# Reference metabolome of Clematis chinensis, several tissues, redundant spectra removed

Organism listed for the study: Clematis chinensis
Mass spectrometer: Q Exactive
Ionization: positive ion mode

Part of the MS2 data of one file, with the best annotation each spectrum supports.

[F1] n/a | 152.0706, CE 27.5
strong (>30%): 79.0548 [C6H7+] 106.0655 [C7H8N+] 107.0494 [C7H7O+] 135.0440 [C8H7O2+] 152.0705 [C8H10NO2+ precursor]
medium (5-30%): 81.0705 [C6H9+] 91.0547 [C7H7+ benzyl/tropylium] 95.0494 [C6H7O+] 109.0651 [C7H9O+] 134.0600 [C8H8NO+]
Putatively Norepinephrine (C8H11NO3, [M+H-H2O]+): NCC(O)c1ccc(O)c(O)c1. Belongs to Phenols.

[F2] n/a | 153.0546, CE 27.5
strong (>30%): 79.0548 [C6H7+] 107.0494 [C7H7O+]
medium (5-30%): 95.0496 [C6H7O+] 135.0441 [C8H7O2+] 153.0546 [C8H9O3+ precursor]
weak (<5%): 53.0394 77.0392 83.0498 105.0451 108.0525
Ion C8H9O3+, likely [M+H]+ of C8H8O3; structure open. Confidence 0.94.

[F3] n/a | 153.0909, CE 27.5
strong (>30%): 79.0549 [C6H7+] 91.0547 [C7H7+] 107.0858 [C8H11+] 111.0807 [C7H11O+]
medium (5-30%): 67.0550 [C5H7+] 81.0705 [C6H9+] 83.0497 [C5H7O+] 93.0704 [C7H9+] 105.0702 [C8H9+] 125.0962 [C8H13O+]
Ion C9H13O2+, likely [M+H]+ of C9H12O2; structure open. Confidence 0.74.
Possible structures for C9H12O2 [M+H]+ (probability): 2-Propenyl 2,4-hexadienoate, C=CCOC(=O)C=CC=CC: 0.07; [(2Z,4Z)-hepta-2,4,6-trienyl] acetate, C=CC=CC=CCOC(C)=O: 0.04; other: 0.89

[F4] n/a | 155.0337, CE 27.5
strong (>30%): 85.0289 [C4H5O2+] 127.0390 [C6H7O3+] 155.0336 [C7H7O4+ precursor]
medium (5-30%): 70.9586 71.0135 [C3H3O2+] 72.9377 81.0340 [C5H5O+] 109.0286 [C6H5O2+] 132.9582 150.9686
Ion C7H7O4+, likely [M+H]+ of C7H6O4; structure open. Confidence 0.88.
Possible structures for C7H6O4 [M+H]+ (probability): Terreic acid, CC1=C(O)C(=O)C2OC2C1=O: 0.12; (3,4-dihydroxyphenyl) formate, O=COc1ccc(O)c(O)c1: 0.08; 2-(3,5-dioxocyclopenten-1-yl)acetic acid, O=C(O)CC1=CC(=O)CC1=O: 0.07; 3,5-dihydroxy-2-methylcyclohexa-2,5-diene-1,4-dione, CC1=C(O)C(=O)C(O)=CC1=O: 0.03; other: 0.70

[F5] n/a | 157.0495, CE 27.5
strong (>30%): 111.0443 [C6H7O2+] 157.0494 [C7H9O4+ precursor]
medium (5-30%): 68.0264 83.0497 [C5H7O+]
weak (<5%): 53.0394 [C4H5+] 55.0186 [C3H3O+] 95.0497 97.0286 [C5H5O2+] 98.9757 116.9859
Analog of Penicillic acid (C=C(C)C(=O)C(=CC(=O)O)OC); mass difference -14.0157, -CH2. So [M+H]+ of C7H8O4. Treat the relationship as a lead only.

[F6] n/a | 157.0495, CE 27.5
strong (>30%): 111.0443 [C6H7O2+] 157.0494 [C7H9O4+ precursor]
medium (5-30%): 83.0497 [C5H7O+] 98.9757 116.9860
weak (<5%): 68.0264 95.0496 [C6H7O+] 97.0287 [C5H5O2+] 116.9727 134.9964
Ion C7H9O4+, likely [M+H]+ of C7H8O4; structure open. Confidence 0.99.
Possible structures for C7H8O4 [M+H]+ (probability): Opuntiol, COc1cc(CO)oc(=O)c1: 0.21; COc1cc(=O)occ1CO (in silico): 0.05; other: 0.74

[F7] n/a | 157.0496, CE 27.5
strong (>30%): 111.0443 [C6H7O2+] 157.0495 [C7H9O4+ precursor]
medium (5-30%): 83.0497 [C5H7O+] 98.9758 116.9860
weak (<5%): 68.0264 95.0497 [C6H7O+] 97.0289 [C5H5O2+] 116.9725 134.9963
Ion C7H9O4+, likely [M+H]+ of C7H8O4; structure open. Confidence 0.99.
Possible structures for C7H8O4 [M+H]+ (probability): Opuntiol, COc1cc(CO)oc(=O)c1: 0.21; COc1cc(=O)occ1CO (in silico): 0.05; other: 0.74

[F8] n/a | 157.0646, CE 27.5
strong (>30%): 128.0620 [C10H8+•] 129.0699 [C10H9+] 157.0645
medium (5-30%): 98.9757 111.0443 116.9860 134.9963 145.0647 155.0600
weak (<5%): 116.9725
Composition C11H9O+; not identified further. Confidence 0.99.

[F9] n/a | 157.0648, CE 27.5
strong (>30%): 128.0620 [C10H8+•] 129.0699 [C10H9+] 157.0646
medium (5-30%): 145.0647 155.0603
weak (<5%): 98.9758 111.0444 116.9860 130.0733 134.9964
Composition C11H9O+; not identified further. Confidence 0.99.

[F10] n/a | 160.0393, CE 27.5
strong (>30%): 104.0497 [C7H6N+] 132.0443 [C8H6NO+] 160.0392 [C9H6NO2+ precursor]
medium (5-30%): 105.0338 [C7H5O+] 105.0701 119.0856 150.0547
weak (<5%): 108.0446 131.0492 133.1010
Composition C9H6NO2+; not identified further. Class: Indoles and derivatives. Confidence 1.00.

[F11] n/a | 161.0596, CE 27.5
strong (>30%): 105.0338 [C7H5O+] 105.0701 [C8H9+] 115.0544 [C9H7+] 133.0647 [C9H9O+] 161.0595 [C10H9O2+ precursor]
medium (5-30%): 55.0187 [C3H3O+] 79.0548 [C6H7+] 91.0547 [C7H7+] 103.0546 [C8H7+] 117.0700 [C9H9+]
Ion C10H9O2+, likely [M+H]+ of C10H8O2; structure open. Confidence 0.93.

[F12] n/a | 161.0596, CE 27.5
strong (>30%): 161.0596 [C10H9O2+ precursor]
medium (5-30%): 79.0549 [C6H7+] 103.0546 [C8H7+] 105.0702 [C8H9+] 118.0415 [C8H6O+•] 119.0368 119.0856 131.0491 [C9H7O+] 133.0649 [C9H9O+] 146.0361 [C9H6O2+•]
Composition C10H9O2+; not identified further. Confidence 1.00.

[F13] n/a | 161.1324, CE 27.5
strong (>30%): 79.0548 [C6H7+] 91.0547 [C7H7+] 105.0702 [C8H9+] 119.0857 [C9H11+] 133.1012 [C10H13+] 161.1324 [C12H17+ precursor]
medium (5-30%): 67.0550 [C5H7+] 81.0705 [C6H9+] 93.0703 [C7H9+] 95.0861 [C7H11+]
Composition C12H17+; not identified further. Confidence 0.99.

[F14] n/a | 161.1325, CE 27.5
strong (>30%): 91.0547 [C7H7+] 105.0702 [C8H9+] 119.0857 [C9H11+] 133.1011 [C10H13+] 161.1324 [C12H17+ precursor]
medium (5-30%): 67.0549 [C5H7+] 79.0548 [C6H7+] 81.0705 [C6H9+] 93.0703 [C7H9+] 95.0859 [C7H11+]
Composition C12H17+; not identified further. Confidence 0.99.

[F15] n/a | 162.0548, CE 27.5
strong (>30%): 118.0652 [C8H8N+] 162.0547 [C9H8NO2+ precursor]
medium (5-30%): 91.0546 [C7H7+] 116.0496 [C8H6N+] 134.0599 [C8H8NO+] 144.0442 [C9H6NO+]
weak (<5%): 89.0390 [C7H5+] 117.0337 117.0578 135.0439
Indole-3-carboxylic acid, C9H7NO2, [M+H]+, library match (level 2). SMILES O=C(O)c1c[nH]c2ccccc12. Class: Organoheterocyclic compounds / Indoles and derivatives.

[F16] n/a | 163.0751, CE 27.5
strong (>30%): 79.0548 [C6H7+] 91.0547 [C7H7+] 105.0701 [C8H9+] 107.0857 [C8H11+] 115.0544 [C9H7+] 117.0700 [C9H9+] 135.0440 [C8H7O2+] 135.0803 [C9H11O+] 163.0751 [C10H11O2+ precursor]
medium (5-30%): 89.0390 [C7H5+]
Composition C10H11O2+; not identified further. Confidence 1.00.

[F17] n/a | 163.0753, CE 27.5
strong (>30%): 79.0548 [C6H7+] 89.0390 [C7H5+] 91.0547 [C7H7+] 103.0546 [C8H7+] 107.0858 [C8H11+] 131.0491 [C9H7O+] 135.0440 [C8H7O2+] 135.0803 [C9H11O+] 163.0751 [C10H11O2+ precursor]
medium (5-30%): 117.0336 [C8H5O+]
Composition C10H11O2+; not identified further. Confidence 1.00.

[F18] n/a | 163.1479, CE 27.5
strong (>30%): 67.0549 [C5H7+] 79.0548 [C6H7+] 81.0704 [C6H9+] 93.0703 [C7H9+] 95.0859 [C7H11+] 107.0857 [C8H11+] 121.1012 [C9H13+] 132.0806 163.1478 [C12H19+ precursor]
medium (5-30%): 130.0649
Composition C12H19+; not identified further. Confidence 1.00.

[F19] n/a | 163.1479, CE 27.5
strong (>30%): 67.0549 [C5H7+] 79.0548 [C6H7+] 81.0704 [C6H9+] 93.0703 [C7H9+] 95.0859 [C7H11+] 107.0858 [C8H11+] 121.1012 [C9H13+] 163.1479 [C12H19+ precursor]
medium (5-30%): 130.0650 132.0806
Composition C12H19+; not identified further. Confidence 1.00.

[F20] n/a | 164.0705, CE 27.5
strong (>30%): 121.0523 [C7H7NO+•] 136.0755 [C8H10NO+] 149.0470 [C8H7NO2+•] 164.0703 [C9H10NO2+ precursor]
medium (5-30%): 93.0577 [C6H7N+•] 95.0496 [C6H7O+] 105.0338 [C7H5O+] 108.0810 [C7H10N+] 109.0650 [C7H9O+] 120.0445 [C7H6NO+]
Ion C9H10NO2+, likely [M+H]+ of C9H9NO2; structure open. Confidence 0.84.

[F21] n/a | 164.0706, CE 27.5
strong (>30%): 136.0756 [C8H10NO+]
medium (5-30%): 91.0547 [C7H7+] 93.0704 [C7H9+] 119.0191 132.0443 [C8H6NO+] 142.0348 164.0704 [C9H10NO2+ precursor]
weak (<5%): 95.0496 [C6H7O+] 137.0294 140.0704
Composition C9H10NO2+; not identified further. Confidence 0.99.

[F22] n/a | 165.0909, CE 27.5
strong (>30%): 67.0549 [C5H7+] 109.1014 [C8H13+] 119.0190 137.0959 [C9H13O+] 142.0348
medium (5-30%): 81.0704 [C6H9+] 95.0860 [C7H11+] 101.0086 137.0294 160.0452
Composition C10H13O2+; not identified further. Confidence 1.00.

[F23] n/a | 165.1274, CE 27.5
strong (>30%): 137.0960 [C9H13O+] 165.1274 [C11H17O+ precursor]
medium (5-30%): 81.0705 [C6H9+] 95.0859 [C7H11+] 109.0651 [C7H9O+] 109.1014 [C8H13+] 119.0191 119.0856 [C9H11+] 121.1013 [C9H13+] 142.0349
Composition C11H17O+; not identified further. Confidence 1.00.

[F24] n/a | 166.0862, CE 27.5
strong (>30%): 120.0809 [C8H10N+]
medium (5-30%): 103.0545 [C8H7+]
weak (<5%): 79.0548 [C6H7+] 91.0544 [C7H7+] 93.0704 [C7H9+] 107.0495 [C7H7O+] 121.0844 131.0490 [C9H7O+]
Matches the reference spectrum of Phenylalanine. Formula C9H11NO2, ion [M+H]+, structure NC(Cc1ccccc1)C(=O)O. (Organic acids and derivatives / Carboxylic acids and derivatives)

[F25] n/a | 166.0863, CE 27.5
strong (>30%): 120.0809 [C8H10N+]
medium (5-30%): 103.0545 [C8H7+]
weak (<5%): 79.0548 [C6H7+] 93.0703 [C7H9+] 107.0494 [C7H7O+] 120.0199 121.0842 131.0490 [C9H7O+] 143.0358 166.0857 [C9H12NO2+ precursor]
[M+H]+ of Phenylalanine (C9H11NO2); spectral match. NC(Cc1ccccc1)C(=O)O. (Organic acids and derivatives / Carboxylic acids and derivatives)

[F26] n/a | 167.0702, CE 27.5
strong (>30%): 123.0441 [C7H7O2+] 167.0701 [C9H11O3+ precursor]
medium (5-30%): 78.0470 79.0547 [C6H7+] 106.0416 [C7H6O+•] 124.0521 [C7H8O2+•] 151.0388 [C8H7O3+] 152.0466 [C8H8O3+•]
weak (<5%): 95.0495 [C6H7O+] 107.0495 [C7H7O+]
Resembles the [M+H]+ spectrum of 4-Allylpyrocatechol (C=CCc1ccc(O)c(O)c1, m/z 151.0754); the precursor differs by +O. Likely C9H10O3, observed as [M+H]+. The link is tentative.

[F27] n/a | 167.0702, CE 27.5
strong (>30%): 121.0285 [C7H5O2+]
medium (5-30%): 73.0291 [C3H5O2+] 149.0596 [C9H9O2+] 167.0702 [C9H11O3+ precursor]
weak (<5%): 65.0393 95.0496 111.0442 119.0492 121.0647 [C8H9O+] 122.0316
Composition C9H11O3+; not identified further. Class: Organooxygen compounds. Confidence 1.00.

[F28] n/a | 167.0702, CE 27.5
strong (>30%): 167.0701 [C9H11O3+ precursor]
medium (5-30%): 78.0470 [C6H6+•] 79.0548 [C6H7+] 95.0496 [C6H7O+] 106.0417 [C7H6O+•] 107.0494 [C7H7O+] 123.0442 [C7H7O2+] 124.0521 [C7H8O2+•] 151.0388 [C8H7O3+] 152.0467 [C8H8O3+•]
Composition C9H11O3+; not identified further. Confidence 1.00.

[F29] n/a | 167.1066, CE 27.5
strong (>30%): 93.0702 [C7H9+] 121.1012 [C9H13+]
medium (5-30%): 79.0548 [C6H7+] 81.0704 [C6H9+] 91.0546 [C7H7+] 95.0495 [C6H7O+] 105.0701 [C8H9+] 107.0858 [C8H11+] 111.0806 [C7H11O+] 149.0959 [C10H13O+]
Ion C10H15O2+, likely [M+H]+ of C10H14O2; structure open. Confidence 0.95.
Possible structures for C10H14O2 [M+H]+ (probability): Nepetalactone, CC1=COC(=O)C2C(C)CCC12: 0.08; 3-propan-2-ylidene-5-prop-1-en-2-yloxolan-2-one, C=C(C)C1CC(=C(C)C)C(=O)O1: 0.08; Mintlactone, CC1=C2CCC(C)CC2OC1=O: 0.04; 2,4-dimethyl-3-(2-methylprop-1-enyl)-2H-furan-5-one, CC(C)=CC1=C(C)C(=O)OC1C: 0.04; other: 0.76

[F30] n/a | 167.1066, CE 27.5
strong (>30%): 81.0705 [C6H9+] 93.0703 [C7H9+] 121.1013 [C9H13+]
medium (5-30%): 79.0548 [C6H7+] 95.0859 [C7H11+] 105.0702 [C8H9+] 107.0858 [C8H11+] 139.1117 149.0959 [C10H13O+] 167.1065 [C10H15O2+ precursor]
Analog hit: FA 9:2 | [M+H]+ | delta +12.0000 | +C. Ion C10H15O2+, neutral C10H14O2. Treat the relationship as a lead only.
